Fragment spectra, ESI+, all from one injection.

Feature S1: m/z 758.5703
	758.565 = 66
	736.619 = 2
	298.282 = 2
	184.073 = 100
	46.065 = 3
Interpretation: phosphatidylcholine; PC 34:2; C42H80NO8P; [M+H]+. Observed at 51.7 min.
Peak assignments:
m/z 758.565 precursor
m/z 184.073 C5H15NO4P+

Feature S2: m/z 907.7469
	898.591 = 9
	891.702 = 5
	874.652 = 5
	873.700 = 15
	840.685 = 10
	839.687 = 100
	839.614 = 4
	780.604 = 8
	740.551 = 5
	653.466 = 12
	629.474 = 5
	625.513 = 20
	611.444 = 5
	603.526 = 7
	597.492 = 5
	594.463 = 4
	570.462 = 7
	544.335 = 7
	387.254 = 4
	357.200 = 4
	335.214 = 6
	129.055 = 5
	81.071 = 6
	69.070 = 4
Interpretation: No annotation. Observed at 51.7 min.

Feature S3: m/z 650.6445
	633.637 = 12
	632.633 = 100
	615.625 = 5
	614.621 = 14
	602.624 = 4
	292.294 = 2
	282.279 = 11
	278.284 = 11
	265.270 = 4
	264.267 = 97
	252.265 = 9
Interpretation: ceramide; Cer 18:1;O2/24:0; C42H83NO3; [M+H]+. Observed at 51.8 min.
Peak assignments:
m/z 632.633 C42H82NO2+ loss of H2O
m/z 614.621 C42H80NO+ loss of 2 H2O
m/z 602.624 C41H80NO+ loss of CH4O2
m/z 282.279 C18H36NO+
m/z 278.284 C19H36N+
m/z 264.267 C18H34N+

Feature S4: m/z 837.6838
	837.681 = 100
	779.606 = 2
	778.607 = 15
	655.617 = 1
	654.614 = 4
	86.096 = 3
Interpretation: Ion C47H95N2NaO6P+, likely [M+Na]+ of C47H95N2O6P; structure open. Class: Sphingolipids. Estimated probability 0.92. Observed at 51.8 min.
Peak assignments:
m/z 837.681 precursor
m/z 779.606 C43H85N2NaO6P+ loss of C4H10
m/z 778.607 C44H86NNaO6P+ loss of C3H9N
m/z 86.096 C5H12N+

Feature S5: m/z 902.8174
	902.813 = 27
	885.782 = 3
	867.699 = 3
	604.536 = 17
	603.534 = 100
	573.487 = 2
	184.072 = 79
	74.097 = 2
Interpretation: [M+NH4]+ of TG 54:3, C57H104O6 (rule-based lipid annotation). Observed at 51.8 min.
Peak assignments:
m/z 902.813 precursor
m/z 603.534 C39H71O4+

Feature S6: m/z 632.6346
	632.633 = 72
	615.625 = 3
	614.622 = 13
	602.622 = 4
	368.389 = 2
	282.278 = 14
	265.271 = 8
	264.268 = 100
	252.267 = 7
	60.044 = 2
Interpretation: Level 3: Cer 18:1;O2/24:0 | C42H83NO3 | [M+H-H2O]+. Double-bond positions are not determined. Observed at 51.9 min.
Peak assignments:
m/z 632.633 precursor
m/z 614.622 C42H80NO+ loss of H2O
m/z 602.622 C41H80NO+ loss of CH2O
m/z 282.278 C18H36NO+
m/z 264.268 C18H34N+
m/z 252.267 C17H34N+

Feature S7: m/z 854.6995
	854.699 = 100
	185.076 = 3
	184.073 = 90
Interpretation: ether phosphatidylcholine; PC O-42:3; C50H96NO7P; [M+H]+. Observed at 52.3 min.
Peak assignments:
m/z 854.699 precursor
m/z 184.073 C5H15NO4P+

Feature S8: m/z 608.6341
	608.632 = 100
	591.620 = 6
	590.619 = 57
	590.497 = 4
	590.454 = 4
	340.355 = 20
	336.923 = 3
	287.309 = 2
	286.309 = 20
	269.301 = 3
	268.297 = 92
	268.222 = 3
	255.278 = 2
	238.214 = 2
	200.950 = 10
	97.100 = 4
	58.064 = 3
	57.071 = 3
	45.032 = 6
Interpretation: No confident match or formula. Observed at 52.4 min.

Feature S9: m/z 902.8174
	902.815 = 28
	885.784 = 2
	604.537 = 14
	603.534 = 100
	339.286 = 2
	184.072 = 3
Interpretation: triacylglycerol; TG 54:3; C57H104O6; [M+NH4]+. Observed at 52.5 min.
Peak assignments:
m/z 902.815 precursor
m/z 603.534 C39H71O4+

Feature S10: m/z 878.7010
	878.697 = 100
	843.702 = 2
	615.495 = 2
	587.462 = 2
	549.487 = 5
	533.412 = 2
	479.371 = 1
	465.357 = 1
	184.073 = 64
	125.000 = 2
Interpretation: Lipid: PC O-44:5 (C52H96NO7P, [M+H]+). Observed at 52.5 min.
Peak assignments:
m/z 878.697 precursor
m/z 549.487 C35H65O4+
m/z 184.073 C5H15NO4P+

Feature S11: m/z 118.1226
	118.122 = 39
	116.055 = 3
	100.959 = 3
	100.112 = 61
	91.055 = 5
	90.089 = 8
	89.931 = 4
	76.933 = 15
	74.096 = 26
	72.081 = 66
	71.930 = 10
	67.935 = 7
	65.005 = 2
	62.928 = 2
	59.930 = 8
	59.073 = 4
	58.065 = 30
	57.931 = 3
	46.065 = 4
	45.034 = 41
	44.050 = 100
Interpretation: Neutral formula C6H15NO ([M+H]+); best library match N,N-Diethylethanolamine, SMILES CCN(CC)CCO. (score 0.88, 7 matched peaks). Observed at 52.6 min.
Peak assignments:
m/z 118.122 precursor
m/z 100.112 C6H14N+ loss of H2O
m/z 74.096 C4H12N+ loss of C2H4O
m/z 72.081 C4H10N+ loss of C2H6O
m/z 58.065 C3H8N+ loss of C3H8O
m/z 46.065 C2H8N+ loss of C4H8O
m/z 45.034 C2H5O+ loss of C4H11N
m/z 44.050 C2H6N+ loss of C4H10O

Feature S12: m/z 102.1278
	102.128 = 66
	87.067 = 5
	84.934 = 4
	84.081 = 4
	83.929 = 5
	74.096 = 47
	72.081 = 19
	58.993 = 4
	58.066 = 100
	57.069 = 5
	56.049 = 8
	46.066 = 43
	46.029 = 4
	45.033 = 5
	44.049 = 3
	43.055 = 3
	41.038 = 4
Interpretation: Ion C6H16N+, likely [M+H]+ of C6H15N; structure open. Estimated probability 0.96. Observed at 52.6 min.
Peak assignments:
m/z 102.128 precursor
m/z 74.096 C4H12N+ loss of C2H4
m/z 72.081 C4H10N+ loss of C2H6
m/z 58.066 C3H8N+ loss of C3H8
m/z 57.069 C4H9+ loss of C2H7N
m/z 46.066 C2H8N+ loss of C4H8
m/z 41.038 C3H5+ loss of C3H11N
Structure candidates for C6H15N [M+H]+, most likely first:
47% Triethylamine, CCN(CC)CC
53% none of these

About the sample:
Species: Homo sapiens
Acquired on: 6545 Q-TOF LC/MS
Study: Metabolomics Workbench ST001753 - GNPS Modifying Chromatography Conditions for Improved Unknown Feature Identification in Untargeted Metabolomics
